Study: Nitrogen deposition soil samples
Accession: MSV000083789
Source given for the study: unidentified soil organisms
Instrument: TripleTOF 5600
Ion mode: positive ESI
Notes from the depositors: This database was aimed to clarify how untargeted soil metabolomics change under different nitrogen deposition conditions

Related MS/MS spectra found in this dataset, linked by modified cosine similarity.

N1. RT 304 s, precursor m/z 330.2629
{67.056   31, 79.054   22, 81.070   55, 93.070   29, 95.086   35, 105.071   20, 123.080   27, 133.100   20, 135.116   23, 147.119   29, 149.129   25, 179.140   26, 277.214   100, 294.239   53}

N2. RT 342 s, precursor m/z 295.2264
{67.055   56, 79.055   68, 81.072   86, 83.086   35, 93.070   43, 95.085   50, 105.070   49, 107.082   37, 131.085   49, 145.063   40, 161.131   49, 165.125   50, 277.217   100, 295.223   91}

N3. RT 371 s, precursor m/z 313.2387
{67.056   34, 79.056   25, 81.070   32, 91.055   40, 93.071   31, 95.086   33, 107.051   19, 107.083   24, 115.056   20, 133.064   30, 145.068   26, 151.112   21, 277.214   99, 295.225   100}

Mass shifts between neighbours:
N2 to N1: +35.036, +H5NO
N2 to N3: +18.012, +H2O

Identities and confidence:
N2: Level 3: C18H30O3 | [M+H]+ | FA 18:3;O or isomer. Only the carbons, unsaturation and extra oxygens of the chain are known. Belongs to fatty acid.
N1: The ion is C18H36NO4+.
N3: Best ion formula, uncertain: C18H33O4+.
